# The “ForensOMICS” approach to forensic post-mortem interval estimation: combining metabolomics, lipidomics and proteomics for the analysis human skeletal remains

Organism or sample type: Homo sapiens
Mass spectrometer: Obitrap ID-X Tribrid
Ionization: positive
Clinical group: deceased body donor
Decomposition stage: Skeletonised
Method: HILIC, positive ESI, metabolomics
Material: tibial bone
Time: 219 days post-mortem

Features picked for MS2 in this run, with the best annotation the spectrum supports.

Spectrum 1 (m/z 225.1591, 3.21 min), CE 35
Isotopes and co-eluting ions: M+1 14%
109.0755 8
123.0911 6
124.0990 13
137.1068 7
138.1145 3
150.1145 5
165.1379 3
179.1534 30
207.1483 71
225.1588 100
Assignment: Assigned ions: 207.1483 C12H19N2O+, 179.1534 C11H19N2+, 137.1068 C8H13N2+, 109.0755 C6H9N2+. Ion C12H21N2O2+, likely [M+H]+ of C12H20N2O2; structure open. (p = 0.89)

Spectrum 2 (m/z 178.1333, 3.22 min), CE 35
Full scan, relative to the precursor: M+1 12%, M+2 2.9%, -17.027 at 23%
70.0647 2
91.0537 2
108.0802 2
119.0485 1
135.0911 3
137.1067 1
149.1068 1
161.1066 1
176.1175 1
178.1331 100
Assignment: Peaks explained: 135.0911 C8H11N2+, 108.0802 C7H10N+, 91.0537 C7H7+. Ion formula C10H16N3+; adduct and structure open. (p = 0.99)

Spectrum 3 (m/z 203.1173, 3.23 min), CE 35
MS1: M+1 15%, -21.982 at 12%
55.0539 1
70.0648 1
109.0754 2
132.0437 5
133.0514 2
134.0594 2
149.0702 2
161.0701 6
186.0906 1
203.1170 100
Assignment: Fragments: 161.0701 C9H9N2O+, 132.0437 C8H6NO+. Ion formula C12H15N2O+; adduct and structure open. (p = 0.99)

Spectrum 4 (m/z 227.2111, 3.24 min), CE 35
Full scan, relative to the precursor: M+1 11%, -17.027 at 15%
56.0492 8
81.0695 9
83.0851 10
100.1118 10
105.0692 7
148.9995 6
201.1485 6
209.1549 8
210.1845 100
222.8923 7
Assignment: Fragments: 210.1845 C13H24NO+, 105.0692 C8H9+, 100.1118 C6H14N+, 83.0851 C6H11+, 81.0695 C6H9+, 56.0492 C3H6N+. Best ion formula, uncertain: C13H27N2O+. (p = 0.86)

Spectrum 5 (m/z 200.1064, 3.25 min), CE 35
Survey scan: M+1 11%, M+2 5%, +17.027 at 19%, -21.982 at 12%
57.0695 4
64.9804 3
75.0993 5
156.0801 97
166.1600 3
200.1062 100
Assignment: Peaks explained: 156.0801 C11H10N+, 57.0695 C4H9+. Ion formula C13H14NO+; adduct and structure open. (p = 0.98)

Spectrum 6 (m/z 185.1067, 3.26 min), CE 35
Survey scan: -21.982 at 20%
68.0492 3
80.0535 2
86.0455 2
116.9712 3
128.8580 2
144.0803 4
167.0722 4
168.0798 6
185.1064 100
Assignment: Fragment formulas: 168.0798 C12H10N+, 144.0803 C10H10N+, 68.0492 C4H6N+. Ion formula C12H13N2+; adduct and structure open. (p = 1.00)

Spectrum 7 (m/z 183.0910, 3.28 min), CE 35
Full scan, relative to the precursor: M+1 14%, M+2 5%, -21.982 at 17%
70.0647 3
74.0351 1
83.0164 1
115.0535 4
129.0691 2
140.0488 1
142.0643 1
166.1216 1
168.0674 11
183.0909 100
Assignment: Fragments: 129.0691 C10H9+, 115.0535 C9H7+. Ion C12H11N2+, likely [M+H]+ of C12H10N2; structure open. (p = 0.97).
Ranked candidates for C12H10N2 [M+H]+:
Harman, Cc1nccc2c1[nH]c1ccccc12 0.30
not listed 0.70

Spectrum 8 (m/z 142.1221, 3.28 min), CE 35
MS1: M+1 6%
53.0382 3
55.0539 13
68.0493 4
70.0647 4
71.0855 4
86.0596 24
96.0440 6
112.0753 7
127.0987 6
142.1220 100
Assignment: Ion formula C8H16NO+; adduct and structure open. May be an in-source fragment. (p = 1.00)

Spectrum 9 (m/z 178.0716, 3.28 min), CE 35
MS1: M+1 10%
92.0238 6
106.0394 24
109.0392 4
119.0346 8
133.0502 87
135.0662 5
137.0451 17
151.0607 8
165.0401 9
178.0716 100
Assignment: Fragments: 151.0607 C6H7N4O+, 137.0451 C5H5N4O+, 133.0502 C6H5N4+, 119.0346 C5H3N4+, 106.0394 C5H4N3+, 92.0238 C4H2N3+. Ion C7H8N5O+, likely [M+H]+ of C7H7N5O; structure open. (p = 0.89).
Ranked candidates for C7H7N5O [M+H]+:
2-Amino-4-hydroxypteridine, Cc1cnc2[nH]c(=N)nc(O)c2n1 0.10
2-(methylamino)-1H-pteridin-4-one, CNc1nc(=O)c2nccnc2[nH]1 0.05
not listed 0.85

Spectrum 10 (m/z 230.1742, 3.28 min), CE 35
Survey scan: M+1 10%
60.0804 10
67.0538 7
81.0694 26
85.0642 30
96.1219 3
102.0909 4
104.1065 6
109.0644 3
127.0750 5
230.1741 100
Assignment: Assigned ions: 85.0642 C5H9O+, 81.0694 C6H9+, 60.0804 C3H10N+. Ion formula C12H24NO3+; adduct and structure open. (p = 1.00)

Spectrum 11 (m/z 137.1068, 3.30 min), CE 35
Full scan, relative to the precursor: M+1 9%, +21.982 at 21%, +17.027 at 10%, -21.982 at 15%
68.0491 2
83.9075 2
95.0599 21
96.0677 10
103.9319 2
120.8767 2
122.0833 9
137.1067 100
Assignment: Assigned ions: 95.0599 C5H7N2+, 68.0491 C4H6N+. Ion C8H13N2+, likely [M+H]+ of C8H12N2; structure open. (p = 0.72).
Ranked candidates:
2-Isopropyl-5-methylpyrazine, Cc1cnc(C(C)C)cn1 as [M+H]+ 0.15
1-methyl-2-propan-2-ylpyrazin-1-ium, CC(C)c1cncc[n+]1C as [M]+ 0.03
not listed 0.82

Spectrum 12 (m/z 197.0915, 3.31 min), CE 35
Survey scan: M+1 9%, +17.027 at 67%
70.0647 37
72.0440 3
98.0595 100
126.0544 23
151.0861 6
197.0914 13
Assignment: Assigned ions: 98.0595 C5H8NO+, 70.0647 C4H8N+. Ion formula C9H13N2O3+; adduct and structure open. (p = 0.99).
Ranked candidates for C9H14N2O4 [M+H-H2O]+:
2-[[2-(2-oxopyrrolidin-1-yl)acetyl]amino]propanoic acid, CC(NC(=O)CN1CCCC1=O)C(=O)O 0.23
not listed 0.77
